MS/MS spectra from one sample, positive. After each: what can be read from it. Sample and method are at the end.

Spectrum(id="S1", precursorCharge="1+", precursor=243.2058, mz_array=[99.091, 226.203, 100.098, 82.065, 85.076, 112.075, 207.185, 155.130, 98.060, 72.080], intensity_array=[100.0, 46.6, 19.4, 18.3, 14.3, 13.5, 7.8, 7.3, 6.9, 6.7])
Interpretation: Composition C13H27N2O2+; not identified further. Another ion of the same compound would help confirm this. RT = 536 s.
Peak assignments: 207.185 C13H23N2+ loss of 2 H2O; 112.075 C6H10NO+; 99.091 C5H11N2+; 98.060 C5H8NO+; 85.076 C4H9N2+; 82.065 C5H8N+; 72.080 C4H10N+

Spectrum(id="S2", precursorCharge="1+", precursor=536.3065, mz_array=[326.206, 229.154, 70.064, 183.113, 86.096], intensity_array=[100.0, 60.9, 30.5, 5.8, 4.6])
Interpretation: Ion C26H42N5O7+, likely [M+H]+ of C26H41N5O7; structure open. Class: Polypeptides. RT = 382 s.
Structure candidates for C26H41N5O7 [M+H]+, most likely first: CC(C)CC(NC(=O)C1CCCN1C(=O)C1CCCN1C(=O)C(NC(=O)C1CCC(=O)N1)C(C)C)C(=O)O (in silico) 0.08; CCC(C)C(NC(=O)C1CCCN1C(=O)C1CCCN1C(=O)C(NC(=O)C1CCC(=O)N1)C(C)C)C(=O)O (in silico) 0.05; none of these 0.87
Peak assignments: 229.154 C11H21N2O3+; 183.113 C9H15N2O2+; 86.096 C5H12N+; 70.064 C4H8N+

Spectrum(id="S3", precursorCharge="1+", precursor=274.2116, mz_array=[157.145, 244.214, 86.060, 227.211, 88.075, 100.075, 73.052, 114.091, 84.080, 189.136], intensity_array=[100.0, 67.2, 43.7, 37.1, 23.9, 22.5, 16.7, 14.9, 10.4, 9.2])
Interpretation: C13H27N3O3, seen as [M+H]+. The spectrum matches Fragin, C(=O)(CCCCCCC)NCC(C(C)C)[N+]([O-])=NO (MSI level 2). No standard was run, so an isomer is possible. Compound class: Organic nitrogen compounds > Organonitrogen compounds. RT = 551 s.
Peak assignments: 114.091 C6H12NO+; 100.075 C5H10NO+; 88.075 C4H10NO+; 86.060 C4H8NO+; 84.080 C5H10N+

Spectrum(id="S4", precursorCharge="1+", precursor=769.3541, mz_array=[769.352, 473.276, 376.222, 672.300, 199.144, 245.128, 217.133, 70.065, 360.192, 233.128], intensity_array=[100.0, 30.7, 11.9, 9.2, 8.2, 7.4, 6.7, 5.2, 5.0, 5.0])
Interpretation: Ion C39H50N6NaO9+, likely [M+Na]+ of C39H50N6O9; structure open. Class: Polypeptides. Another ion of the same compound would help confirm this. RT = 421 s.
Peak assignments: 769.352 precursor; 217.133 C13H17N2O+; 70.065 C4H8N+

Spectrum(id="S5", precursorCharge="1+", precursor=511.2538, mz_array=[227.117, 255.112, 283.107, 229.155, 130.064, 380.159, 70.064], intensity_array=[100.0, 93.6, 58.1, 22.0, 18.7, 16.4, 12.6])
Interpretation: Ion C27H35N4O6+, likely [M+H]+ of C27H34N4O6; structure open. RT = 427 s.
Peak assignments: 283.107 C16H15N2O3+; 255.112 C15H15N2O2+; 229.155 C11H21N2O3+; 227.117 C14H15N2O+; 130.064 C9H8N+; 70.064 C4H8N+

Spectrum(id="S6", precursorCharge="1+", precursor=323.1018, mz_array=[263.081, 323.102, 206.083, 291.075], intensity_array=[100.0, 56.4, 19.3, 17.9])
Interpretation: Ion C18H15N2O4+, likely [M+H]+ of C18H14N2O4; structure open. RT = 499 s.
Peak assignments: 323.102 precursor; 291.075 C17H11N2O3+ loss of CH4O; 263.081 C16H11N2O2+ loss of C2H4O2

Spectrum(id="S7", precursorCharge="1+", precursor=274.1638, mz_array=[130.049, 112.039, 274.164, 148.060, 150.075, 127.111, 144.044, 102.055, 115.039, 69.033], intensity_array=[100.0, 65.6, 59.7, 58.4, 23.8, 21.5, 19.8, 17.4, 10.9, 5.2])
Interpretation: Ion C13H24NO5+, likely [M+H]+ of C13H23NO5; structure open. RT = 425 s.
Structure candidates for C13H23NO5 [M+H]+, most likely first: Glu-C8:0, CCCCCCCC(=O)NC(CCC(=O)O)C(=O)O 0.34; none of these 0.66
Peak assignments: 274.164 precursor; 150.075 C5H12NO4+; 148.060 C5H10NO4+; 144.044 C9H6NO+; 130.049 C5H8NO3+; 127.111 C8H15O+; 115.039 C5H7O3+; 112.039 C5H6NO2+; 102.055 C4H8NO2+; 69.033 C4H5O+

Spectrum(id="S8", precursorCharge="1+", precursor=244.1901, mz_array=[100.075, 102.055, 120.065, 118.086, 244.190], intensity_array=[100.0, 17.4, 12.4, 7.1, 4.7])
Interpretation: Ion C13H26NO3+, likely [M+H]+ of C13H25NO3; structure open. RT = 461 s.
Structure candidates for C13H25NO3 [M+H]+, most likely first: Val-C8:0, CCCCCCCC(=O)NC(C(=O)O)C(C)C 0.26; 5-(octanoylamino)pentanoic acid, CCCCCCCC(=O)NCCCCC(=O)O (in silico) 0.05; none of these 0.69
Peak assignments: 244.190 precursor; 120.065 C4H10NO3+; 118.086 C5H12NO2+; 102.055 C4H8NO2+; 100.075 C5H10NO+

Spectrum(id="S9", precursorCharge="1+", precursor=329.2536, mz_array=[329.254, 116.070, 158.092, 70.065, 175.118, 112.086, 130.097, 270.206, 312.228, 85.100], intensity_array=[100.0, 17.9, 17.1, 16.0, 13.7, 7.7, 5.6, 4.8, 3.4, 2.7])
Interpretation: Ion C16H33N4O3+, likely [M+H]+ of C16H32N4O3; structure open. Class: Carboxylic acids and derivatives. RT = 447 s.
Peak assignments: 329.254 precursor; 312.228 C16H30N3O3+ loss of NH3; 270.206 C15H28NO3+ loss of CH5N3; 175.118 C6H15N4O2+; 158.092 C6H12N3O2+; 130.097 C5H12N3O+; 116.070 C5H10NO2+; 112.086 C5H10N3+; 85.100 C6H13+; 70.065 C4H8N+

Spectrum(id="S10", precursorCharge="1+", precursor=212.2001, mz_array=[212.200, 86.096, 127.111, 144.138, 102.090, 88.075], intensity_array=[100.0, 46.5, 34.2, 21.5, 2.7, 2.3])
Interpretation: Ion C13H26NO+, likely [M+H]+ of C13H25NO; structure open. RT = 551 s.
Structure candidates for C13H25NO [M+H]+, most likely first: N-cyclopentyloctanamide, CCCCCCCC(=O)NC1CCCC1 0.14; N-[(E)-pent-3-enyl]octanamide, CC=CCCNC(=O)CCCCCCC 0.10; none of these 0.76
Peak assignments: 212.200 precursor; 144.138 C8H18NO+ loss of C5H8; 127.111 C8H15O+ loss of C5H11N; 102.090 C5H12NO+; 88.075 C4H10NO+; 86.096 C5H12N+

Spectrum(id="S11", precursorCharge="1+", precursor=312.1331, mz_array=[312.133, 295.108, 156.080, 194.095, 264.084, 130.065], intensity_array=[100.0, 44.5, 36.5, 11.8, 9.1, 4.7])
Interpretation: Composition C17H18N3O3+; not identified further. RT = 392 s.
Peak assignments: 312.133 precursor; 295.108 C17H15N2O3+ loss of NH3; 194.095 C14H12N+; 156.080 C11H10N+; 130.065 C9H8N+

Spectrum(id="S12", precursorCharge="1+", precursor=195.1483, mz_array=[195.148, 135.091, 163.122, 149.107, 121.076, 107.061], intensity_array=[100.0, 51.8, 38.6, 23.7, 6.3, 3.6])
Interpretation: Composition C11H19N2O+; not identified further. RT = 396 s.
Peak assignments: 195.148 precursor; 163.122 C10H15N2+ loss of CH4O; 149.107 C9H13N2+ loss of C2H6O; 135.091 C8H11N2+ loss of C3H8O; 121.076 C7H9N2+ loss of C4H10O; 107.061 C6H7N2+ loss of C5H12O

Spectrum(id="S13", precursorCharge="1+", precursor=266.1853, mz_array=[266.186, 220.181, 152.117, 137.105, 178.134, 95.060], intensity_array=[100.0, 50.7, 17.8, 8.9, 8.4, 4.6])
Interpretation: Ion C14H24N3O2+, likely [M+H]+ of C14H23N3O2; structure open. Class: Carboxylic acids and derivatives. RT = 475 s.
Peak assignments: 266.186 precursor; 220.181 C13H22N3+ loss of CH2O2; 178.134 C10H16N3+ loss of C4H8O2; 152.117 C8H14N3+; 137.105 C8H13N2+; 95.060 C5H7N2+

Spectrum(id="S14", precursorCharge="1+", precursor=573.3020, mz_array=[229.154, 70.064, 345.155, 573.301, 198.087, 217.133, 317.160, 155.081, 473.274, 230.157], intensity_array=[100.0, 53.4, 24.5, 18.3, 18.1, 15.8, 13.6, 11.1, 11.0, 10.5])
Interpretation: Ion C28H41N6O7+, likely [M+H]+ of C28H40N6O7; structure open. RT = 386 s.
Peak assignments: 573.301 precursor; 345.155 C17H21N4O4+; 229.154 C11H21N2O3+; 217.133 C13H17N2O+; 198.087 C8H12N3O3+; 155.081 C7H11N2O2+; 70.064 C4H8N+

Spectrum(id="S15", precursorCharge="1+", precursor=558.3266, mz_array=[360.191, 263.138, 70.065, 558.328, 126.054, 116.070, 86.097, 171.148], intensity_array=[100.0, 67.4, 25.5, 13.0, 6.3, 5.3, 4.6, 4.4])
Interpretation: Ion C29H44N5O6+, likely [M+H]+ of C29H43N5O6; structure open. Class: Polypeptides. RT = 358 s.
Structure candidates for C29H43N5O6 [M+H]+, most likely first: CC(C)C(N)C(=O)NC(C(=O)N1CCCC1C(=O)N1CCCC1C(=O)NC(Cc1ccccc1)C(=O)O)C(C)C 0.62; none of these 0.38
Peak assignments: 558.328 precursor; 360.191 C19H26N3O4+; 263.138 C14H19N2O3+; 171.148 C9H19N2O+; 126.054 C6H8NO2+; 116.070 C5H10NO2+; 86.097 C5H12N+; 70.065 C4H8N+

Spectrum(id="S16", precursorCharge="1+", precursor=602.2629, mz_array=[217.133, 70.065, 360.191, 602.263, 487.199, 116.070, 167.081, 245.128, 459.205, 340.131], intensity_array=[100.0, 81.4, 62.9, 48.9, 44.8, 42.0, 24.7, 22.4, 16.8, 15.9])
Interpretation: Ion C29H40N5O7S+, likely [M+H]+ of C29H39N5O7S; structure open. Class: Polypeptides. RT = 385 s.
Structure candidates for C29H39N5O7S [M+H]+, most likely first: CSCCC(NC(=O)C1CCC(=O)N1)C(=O)N1CCCC1C(=O)NC(Cc1ccccc1)C(=O)N1CCCC1C(=O)O (in silico) 0.17; none of these 0.83
Peak assignments: 602.263 precursor; 245.128 C14H17N2O2+; 217.133 C13H17N2O+; 167.081 C8H11N2O2+; 116.070 C5H10NO2+; 70.065 C4H8N+

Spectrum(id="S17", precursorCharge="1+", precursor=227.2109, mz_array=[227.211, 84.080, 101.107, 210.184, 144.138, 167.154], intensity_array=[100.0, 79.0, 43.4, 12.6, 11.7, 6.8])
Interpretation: Composition C13H27N2O+; not identified further. RT = 551 s.
Peak assignments: 227.211 precursor; 210.184 C13H24NO+ loss of NH3; 167.154 C10H19N2+ loss of C3H8O; 144.138 C8H18NO+ loss of C5H9N; 101.107 C5H13N2+; 84.080 C5H10N+

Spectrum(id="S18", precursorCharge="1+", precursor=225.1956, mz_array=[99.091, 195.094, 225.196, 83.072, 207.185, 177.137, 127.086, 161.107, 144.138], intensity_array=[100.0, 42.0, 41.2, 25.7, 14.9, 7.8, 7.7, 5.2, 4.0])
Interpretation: Composition C13H25N2O+; not identified further. RT = 528 s.
Peak assignments: 225.196 precursor; 207.185 C13H23N2+ loss of H2O; 177.137 C11H17N2+ loss of C2H8O; 144.138 C8H18NO+ loss of C5H7N; 127.086 C6H11N2O+ loss of C7H14; 99.091 C5H11N2+

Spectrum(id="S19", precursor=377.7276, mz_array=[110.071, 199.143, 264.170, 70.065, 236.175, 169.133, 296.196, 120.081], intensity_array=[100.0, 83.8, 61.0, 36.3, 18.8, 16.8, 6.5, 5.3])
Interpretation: No confident match or formula. RT = 364 s

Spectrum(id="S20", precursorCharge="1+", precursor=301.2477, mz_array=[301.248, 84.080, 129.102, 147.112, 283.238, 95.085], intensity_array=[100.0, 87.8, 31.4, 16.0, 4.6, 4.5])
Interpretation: Putatively Lys-C10:0 (C16H32N2O3, [M+H]+): CCCCCCCCCC(=O)NC(CCCCN)C(=O)O Ambiguous: C10:0 N-Acyl Lysine (CCCCCCCCCC(=O)NCCCCC(N)C(=O)O) fits too. RT = 435 s.
Peak assignments: 301.248 precursor; 283.238 C16H31N2O2+ loss of H2O; 147.112 C6H15N2O2+; 129.102 C6H13N2O+; 95.085 C7H11+; 84.080 C5H10N+

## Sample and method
Organism: Burkholderia cenocepacia
MS platform: impact II
Preparation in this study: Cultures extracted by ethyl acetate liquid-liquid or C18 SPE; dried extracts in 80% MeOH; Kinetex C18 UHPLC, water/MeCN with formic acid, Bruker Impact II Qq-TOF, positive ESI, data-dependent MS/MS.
This injection: time: 48 h; dose: 30 uM; strain: K56-2; medium: LB; extract: C18 solid-phase extraction
Title: Burkholderia trimethoprim SCFM2vsLB
